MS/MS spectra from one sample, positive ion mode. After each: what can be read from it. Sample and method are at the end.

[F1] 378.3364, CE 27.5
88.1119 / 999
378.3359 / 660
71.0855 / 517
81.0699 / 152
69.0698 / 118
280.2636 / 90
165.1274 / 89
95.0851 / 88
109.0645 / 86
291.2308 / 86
Level 3: related to *NCCCCC with * = one 20:3 acyl chain, with +O -CH2 (+1.9793 Da). So [M+H]+ of C24H43NO2. The link is tentative.
Fragment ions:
- 69.0698: C5H9+
- 71.0855: C5H11+
- 81.0699: C6H9+
- 88.1119: C5H14N+
- 95.0851: C7H11+
- 109.0645: C7H9O+
- 165.1274: C11H17O+
- 378.3359: precursor

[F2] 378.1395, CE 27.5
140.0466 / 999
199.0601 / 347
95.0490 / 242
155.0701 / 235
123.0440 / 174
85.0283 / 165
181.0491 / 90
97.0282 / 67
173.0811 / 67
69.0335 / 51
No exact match. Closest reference: 1-O-(3,4,5-Trimethoxybenzoyl)-b-D-glucopyranoside, COc1cc(C(=O)OC2OC(CO)C(O)C(O)C2O)cc(OC)c1OC ([M+NH4]+ 392.1551), shifted by -14.0157 (-CH2). So [M+NH4]+ of C15H20O10. The formula is firmer than the structure.
Fragment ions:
- 85.0283: C4H5O2+
- 95.0490: C6H7O+
- 97.0282: C5H5O2+
- 123.0440: C7H7O2+
- 140.0466: C7H8O3+•
- 155.0701: C8H11O3+
- 181.0491: C9H9O4+ (C6H15NO6 lost)
- 199.0601: C9H11O5+ (C6H13NO5 lost)

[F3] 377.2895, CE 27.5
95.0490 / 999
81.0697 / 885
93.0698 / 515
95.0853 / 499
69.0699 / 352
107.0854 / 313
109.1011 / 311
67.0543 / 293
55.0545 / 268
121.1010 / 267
Ion C20H41O6+, likely [M+H]+ of C20H40O6; structure open. Likely class: Prenol lipids.
Fragment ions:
- 55.0545: C4H7+
- 67.0543: C5H7+
- 69.0699: C5H9+
- 81.0697: C6H9+
- 93.0698: C7H9+
- 95.0490: C6H7O+
- 95.0853: C7H11+
- 107.0854: C8H11+
- 109.1011: C8H13+
- 121.1010: C9H13+

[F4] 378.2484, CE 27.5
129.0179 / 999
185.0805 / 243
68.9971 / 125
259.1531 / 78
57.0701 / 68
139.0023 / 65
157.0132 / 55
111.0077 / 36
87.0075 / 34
Tributyl citrate, C18H32O7, [M+NH4]+, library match (level 2). SMILES CCCCOC(=O)CC(O)(CC(=O)OCCCC)C(=O)OCCCC. Class: Carboxylic acids and derivatives. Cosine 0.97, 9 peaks.
Fragment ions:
- 57.0701: C4H9+ (piece *CCCC)
- 68.9971: C3HO2+
- 87.0075: C3H3O3+
- 111.0077: C5H3O3+
- 129.0179: C5H5O4+
- 157.0132: C6H5O5+
- 185.0805: C9H13O4+ (C9H23NO3 lost)
- 259.1531: C13H23O5+ (C5H13NO2 lost)

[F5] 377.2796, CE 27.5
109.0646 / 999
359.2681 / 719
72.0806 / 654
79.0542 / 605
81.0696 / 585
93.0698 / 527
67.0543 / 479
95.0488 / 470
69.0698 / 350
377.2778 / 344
C22H37N2O3+ fits the precursor and fragments; [M+H]+ of C22H36N2O3. Structure not assigned.
Fragment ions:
- 67.0543: C5H7+
- 69.0698: C5H9+
- 72.0806: C4H10N+
- 79.0542: C6H7+
- 81.0696: C6H9+
- 93.0698: C7H9+
- 95.0488: C6H7O+
- 109.0646: C7H9O+
- 359.2681: C22H35N2O2+ (H2O lost)
- 377.2778: precursor

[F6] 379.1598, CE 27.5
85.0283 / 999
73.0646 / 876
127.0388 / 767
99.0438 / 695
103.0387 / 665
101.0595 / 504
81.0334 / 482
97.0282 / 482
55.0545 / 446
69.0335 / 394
Level 4: C16H27O10+.
Fragment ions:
- 55.0545: C4H7+
- 69.0335: C4H5O+
- 73.0646: C4H9O+
- 81.0334: C5H5O+
- 85.0283: C4H5O2+
- 97.0282: C5H5O2+
- 99.0438: C5H7O2+
- 101.0595: C5H9O2+
- 103.0387: C4H7O3+
- 127.0388: C6H7O3+

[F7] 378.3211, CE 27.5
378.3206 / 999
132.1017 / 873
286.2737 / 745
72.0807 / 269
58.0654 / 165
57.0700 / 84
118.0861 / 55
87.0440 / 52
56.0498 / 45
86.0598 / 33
The ion is C20H44NO5+.
Fragment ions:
- 56.0498: C3H6N+
- 57.0700: C4H9+
- 58.0654: C3H8N+
- 72.0807: C4H10N+
- 87.0440: C4H7O2+
- 118.0861: C5H12NO2+
- 132.1017: C6H14NO2+
- 286.2737: C17H36NO2+ (C3H8O3 lost)
- 378.3206: precursor

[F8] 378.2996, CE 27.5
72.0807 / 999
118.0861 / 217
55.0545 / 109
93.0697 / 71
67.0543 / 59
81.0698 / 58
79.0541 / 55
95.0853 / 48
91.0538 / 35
The ion is C23H40NO3+. Likely class: Carboxylic acids and derivatives.
Fragment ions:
- 55.0545: C4H7+
- 67.0543: C5H7+
- 72.0807: C4H10N+
- 79.0541: C6H7+
- 81.0698: C6H9+
- 93.0697: C7H9+
- 95.0853: C7H11+
- 118.0861: C5H12NO2+

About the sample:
Organism listed for the study: Triticum aestivum
Instrument: Q Exactive
Study: Reference metabolome of Triticum aestivum, several tissues, redundant spectra removed
